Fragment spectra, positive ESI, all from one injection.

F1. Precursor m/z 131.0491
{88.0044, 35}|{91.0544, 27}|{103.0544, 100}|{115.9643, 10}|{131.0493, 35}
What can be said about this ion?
Composition C9H7O+; not identified further. Elutes at 16.8 min.
Peak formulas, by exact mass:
  m/z 131.0493 C9H7O+ precursor
  m/z 103.0544 C8H7+ (loss of CO)
Ranked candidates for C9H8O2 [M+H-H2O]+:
  0.22 Cinnamic acid, O=C(O)C=Cc1ccccc1
  0.78 other

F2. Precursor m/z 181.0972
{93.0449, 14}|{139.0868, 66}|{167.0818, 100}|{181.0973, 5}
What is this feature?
Composition C9H13N2O2+; not identified further. Elutes at 10.0 min.
Peak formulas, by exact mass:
  m/z 181.0973 C9H13N2O2+ precursor
  m/z 167.0818 C8H11N2O2+ (loss of CH2)
  m/z 139.0868 C7H11N2O+ (loss of C2H2O)
  m/z 93.0449 C5H5N2+ (loss of C4H8O2)

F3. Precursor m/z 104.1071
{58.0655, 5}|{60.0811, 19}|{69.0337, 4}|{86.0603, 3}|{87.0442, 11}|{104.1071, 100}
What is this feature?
Composition C5H14NO+; not identified further. May be an in-source fragment. Elutes at 1.4 min.
Peak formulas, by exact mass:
  m/z 104.1071 C5H14NO+ precursor
  m/z 60.0811 C3H10N+ (loss of C2H4O)
  m/z 58.0655 C3H8N+ (loss of C2H6O)

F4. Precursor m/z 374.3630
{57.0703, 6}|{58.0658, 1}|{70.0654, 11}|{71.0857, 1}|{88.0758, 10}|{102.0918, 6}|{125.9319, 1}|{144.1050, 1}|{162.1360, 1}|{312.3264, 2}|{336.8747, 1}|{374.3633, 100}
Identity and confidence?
Ion formula probably C22H48NO3+. Elutes at 17.1 min.
Peak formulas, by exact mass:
  m/z 374.3633 C22H48NO3+ precursor
  m/z 312.3264 C20H42NO+ (loss of C2H6O2)
  m/z 102.0918 C5H12NO+
  m/z 88.0758 C4H10NO+
  m/z 71.0857 C5H11+
  m/z 70.0654 C4H8N+
  m/z 58.0658 C3H8N+
  m/z 57.0703 C4H9+

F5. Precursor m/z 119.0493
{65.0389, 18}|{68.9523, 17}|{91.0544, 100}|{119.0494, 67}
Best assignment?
Composition C8H7O+; not identified further. Elutes at 8.3 min.
Peak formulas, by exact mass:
  m/z 119.0494 C8H7O+ precursor
  m/z 91.0544 C7H7+ (loss of CO)
  m/z 65.0389 C5H5+ (loss of C3H2O)

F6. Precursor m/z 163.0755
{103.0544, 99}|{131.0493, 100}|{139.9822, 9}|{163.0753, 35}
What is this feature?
Likely formula C10H10O2 ([M+H]+, ion C10H11O2+). Elutes at 6.1 min.
Peak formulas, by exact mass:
  m/z 163.0753 C10H11O2+ precursor
  m/z 131.0493 C9H7O+ (loss of CH4O)
  m/z 103.0544 C8H7+ (loss of C2H4O2)
Ranked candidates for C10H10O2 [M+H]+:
  0.32 Methylcinnamate, COC(=O)C=Cc1ccccc1
  0.04 2-Methoxy-4-allylidene-2,5-cyclohexadiene-1-one, C=CC=C1C=CC(=O)C(OC)=C1
  0.64 other

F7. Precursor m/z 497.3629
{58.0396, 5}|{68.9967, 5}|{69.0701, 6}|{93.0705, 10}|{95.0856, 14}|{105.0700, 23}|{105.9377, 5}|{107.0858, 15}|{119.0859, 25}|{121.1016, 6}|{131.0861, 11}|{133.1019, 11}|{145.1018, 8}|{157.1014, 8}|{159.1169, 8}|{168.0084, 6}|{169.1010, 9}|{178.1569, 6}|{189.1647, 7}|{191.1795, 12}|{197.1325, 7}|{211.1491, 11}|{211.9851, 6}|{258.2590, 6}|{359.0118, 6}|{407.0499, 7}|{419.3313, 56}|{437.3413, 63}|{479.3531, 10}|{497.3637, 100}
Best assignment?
Composition C32H49O4+; not identified further. Elutes at 16.7 min.
Peak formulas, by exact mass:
  m/z 497.3637 C32H49O4+ precursor
  m/z 479.3531 C32H47O3+ (loss of H2O)
  m/z 437.3413 C30H45O2+ (loss of C2H4O2)
  m/z 419.3313 C30H43O+ (loss of C2H6O3)
  m/z 211.1491 C16H19+
  m/z 197.1325 C15H17+
  m/z 191.1795 C14H23+
  m/z 189.1647 C14H21+
  m/z 169.1010 C13H13+
  m/z 159.1169 C12H15+
  m/z 157.1014 C12H13+
  m/z 145.1018 C11H13+
  m/z 133.1019 C10H13+
  m/z 131.0861 C10H11+
  m/z 121.1016 C9H13+
  m/z 119.0859 C9H11+
  m/z 107.0858 C8H11+
  m/z 105.0700 C8H9+
  m/z 95.0856 C7H11+
  m/z 93.0705 C7H9+
  m/z 69.0701 C5H9+
  m/z 68.9967 C3HO2+

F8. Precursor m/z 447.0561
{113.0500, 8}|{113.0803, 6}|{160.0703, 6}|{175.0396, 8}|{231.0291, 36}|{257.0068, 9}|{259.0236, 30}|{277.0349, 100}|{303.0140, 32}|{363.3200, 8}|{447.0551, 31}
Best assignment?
Composition C20H15O12+; not identified further. Likely class: Tannins. Elutes at 6.3 min.
Peak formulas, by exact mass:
  m/z 447.0551 C20H15O12+ precursor
  m/z 277.0349 C13H9O7+
  m/z 259.0236 C13H7O6+
  m/z 231.0291 C12H7O5+
  m/z 175.0396 C10H7O3+

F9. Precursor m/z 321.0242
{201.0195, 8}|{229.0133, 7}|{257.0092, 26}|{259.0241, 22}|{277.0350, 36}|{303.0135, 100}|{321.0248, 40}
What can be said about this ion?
Composition C14H9O9+; not identified further. Elutes at 6.4 min.
Peak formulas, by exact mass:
  m/z 321.0248 C14H9O9+ precursor
  m/z 277.0350 C13H9O7+ (loss of CO2)
  m/z 259.0241 C13H7O6+ (loss of CH2O3)

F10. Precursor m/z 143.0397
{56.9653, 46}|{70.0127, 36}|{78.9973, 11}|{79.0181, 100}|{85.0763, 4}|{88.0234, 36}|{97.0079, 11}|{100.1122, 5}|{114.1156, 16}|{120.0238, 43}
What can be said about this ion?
Unknown. Elutes at 12.6 min.

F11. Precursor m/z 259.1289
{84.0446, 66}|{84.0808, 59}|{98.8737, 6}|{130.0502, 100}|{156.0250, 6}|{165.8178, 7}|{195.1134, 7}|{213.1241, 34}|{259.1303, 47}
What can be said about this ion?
Likely formula C11H18N2O5 ([M+H]+, ion C11H19N2O5+). Likely class: Carboxylic acids and derivatives. Elutes at 2.6 min.
Peak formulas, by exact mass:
  m/z 259.1303 C11H19N2O5+ precursor
  m/z 213.1241 C10H17N2O3+ (loss of CH2O2)
  m/z 195.1134 C10H15N2O2+ (loss of CH2O2 + H2O)
  m/z 130.0502 C5H8NO3+
  m/z 84.0808 C5H10N+
  m/z 84.0446 C4H6NO+

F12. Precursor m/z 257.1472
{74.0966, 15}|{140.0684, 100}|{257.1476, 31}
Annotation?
Composition C10H22N2NaO4+; not identified further. Elutes at 1.4 min.
Peak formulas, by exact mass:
  m/z 257.1476 C10H22N2NaO4+ precursor
  m/z 140.0684 C5H11NNaO2+
  m/z 74.0966 C4H12N+

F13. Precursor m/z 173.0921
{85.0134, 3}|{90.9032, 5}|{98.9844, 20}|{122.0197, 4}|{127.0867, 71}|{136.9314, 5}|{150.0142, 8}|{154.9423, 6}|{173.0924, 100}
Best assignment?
Composition C7H13N2O3+; not identified further. Likely class: Carboxylic acids and derivatives. Elutes at 1.4 min.
Peak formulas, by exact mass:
  m/z 173.0924 C7H13N2O3+ precursor
  m/z 127.0867 C6H11N2O+ (loss of CH2O2)

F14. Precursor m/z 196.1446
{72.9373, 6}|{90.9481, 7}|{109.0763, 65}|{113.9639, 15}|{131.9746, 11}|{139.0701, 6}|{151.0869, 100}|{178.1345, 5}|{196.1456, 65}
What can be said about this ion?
Composition C10H18N3O+; not identified further. Elutes at 5.1 min.
Peak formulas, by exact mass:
  m/z 196.1456 C10H18N3O+ precursor
  m/z 178.1345 C10H16N3+ (loss of H2O)
  m/z 151.0869 C8H11N2O+ (loss of C2H7N)
  m/z 109.0763 C6H9N2+ (loss of C4H9NO)

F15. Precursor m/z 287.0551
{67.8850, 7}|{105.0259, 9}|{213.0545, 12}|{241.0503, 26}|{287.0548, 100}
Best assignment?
Composition C15H11O6+; not identified further. Elutes at 8.8 min.
Peak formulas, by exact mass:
  m/z 287.0548 C15H11O6+ precursor
  m/z 241.0503 C14H9O4+ (loss of CH2O2)
  m/z 213.0545 C13H9O3+ (loss of C2H2O3)

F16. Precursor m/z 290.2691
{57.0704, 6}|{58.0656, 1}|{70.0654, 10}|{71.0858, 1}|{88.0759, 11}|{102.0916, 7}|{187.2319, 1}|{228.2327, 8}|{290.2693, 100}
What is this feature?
Composition C16H36NO3+; not identified further. Likely class: Organonitrogen compounds. Elutes at 15.9 min.
Peak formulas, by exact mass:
  m/z 290.2693 C16H36NO3+ precursor
  m/z 228.2327 C14H30NO+ (loss of C2H6O2)
  m/z 102.0916 C5H12NO+
  m/z 88.0759 C4H10NO+
  m/z 71.0858 C5H11+
  m/z 70.0654 C4H8N+
  m/z 58.0656 C3H8N+
  m/z 57.0704 C4H9+

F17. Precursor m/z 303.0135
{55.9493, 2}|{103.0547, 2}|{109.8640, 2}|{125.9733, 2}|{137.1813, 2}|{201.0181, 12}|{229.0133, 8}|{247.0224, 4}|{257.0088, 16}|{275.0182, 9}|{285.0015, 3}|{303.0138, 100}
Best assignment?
Likely formula C14H6O8 ([M+H]+, ion C14H7O8+). Elutes at 6.4 min.
Peak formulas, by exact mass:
  m/z 303.0138 C14H7O8+ precursor
  m/z 275.0182 C13H7O7+ (loss of CO)
Ranked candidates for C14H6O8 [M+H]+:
  0.30 Ellagic acid, O=c1oc2c(O)c(O)cc3c(=O)oc4c(O)c(O)cc1c4c23
  0.06 O=c1oc2c(O)cc3c(O)c(=O)oc4c(O)cc(c1O)c2c34
  0.05 O=c1oc2cc(O)c(O)c3c(=O)oc4cc(O)c(O)c1c4c23
  0.03 O=c1oc2cc(O)c(O)c3c(=O)oc4c(O)c(O)cc1c4c23 (in silico)
  0.56 other

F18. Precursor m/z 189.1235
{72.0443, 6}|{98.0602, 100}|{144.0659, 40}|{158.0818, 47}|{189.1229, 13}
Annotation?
Likely formula C8H16N2O3 ([M+H]+, ion C8H17N2O3+). Likely class: Carboxylic acids and derivatives. Elutes at 2.4 min.
Peak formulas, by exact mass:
  m/z 189.1229 C8H17N2O3+ precursor
  m/z 158.0818 C7H12NO3+ (loss of CH5N)
  m/z 144.0659 C6H10NO3+ (loss of C2H7N)
  m/z 98.0602 C5H8NO+ (loss of C3H9NO2)
  m/z 72.0443 C3H6NO+

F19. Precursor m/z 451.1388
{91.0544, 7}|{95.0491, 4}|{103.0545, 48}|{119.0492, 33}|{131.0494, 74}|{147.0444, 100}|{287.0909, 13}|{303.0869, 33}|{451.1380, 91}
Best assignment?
Likely formula C25H22O8 ([M+H]+, ion C25H23O8+). Elutes at 16.4 min.
Peak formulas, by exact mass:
  m/z 451.1380 C25H23O8+ precursor
  m/z 303.0869 C16H15O6+
  m/z 287.0909 C16H15O5+
  m/z 147.0444 C9H7O2+
  m/z 131.0494 C9H7O+
  m/z 119.0492 C8H7O+
  m/z 103.0545 C8H7+
  m/z 95.0491 C6H7O+
  m/z 91.0544 C7H7+

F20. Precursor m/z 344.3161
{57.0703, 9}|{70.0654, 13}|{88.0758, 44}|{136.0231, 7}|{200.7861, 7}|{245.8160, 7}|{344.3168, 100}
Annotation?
Composition C20H42NO3+; not identified further. Elutes at 17.2 min.
Peak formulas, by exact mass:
  m/z 344.3168 C20H42NO3+ precursor
  m/z 88.0758 C4H10NO+
  m/z 70.0654 C4H8N+
  m/z 57.0703 C4H9+
Ranked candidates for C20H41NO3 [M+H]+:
  0.11 CCC1(C)CC(OCC(C)C)(OCC(C)C)C(C)C(C)(CC)N1O
  0.04 2-[hexadecyl(2-hydroxyethyl)amino]acetic acid, CCCCCCCCCCCCCCCCN(CCO)CC(=O)O
  0.04 N,N-bis(2-hydroxyethyl)hexadecanamide, CCCCCCCCCCCCCCCC(=O)N(CCO)CCO
  0.81 other

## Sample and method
Organism: Camellia sinensis
Acquired on: Thermo Q-Exactive Focus
Preparation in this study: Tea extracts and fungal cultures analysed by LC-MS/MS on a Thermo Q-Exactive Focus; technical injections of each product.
This injection: factory: Anhui Huangshan Juhuite Tea Co. Ltd; time: 1 years storage; treatment: Keemum an tea; material: dark tea leaves
Dataset: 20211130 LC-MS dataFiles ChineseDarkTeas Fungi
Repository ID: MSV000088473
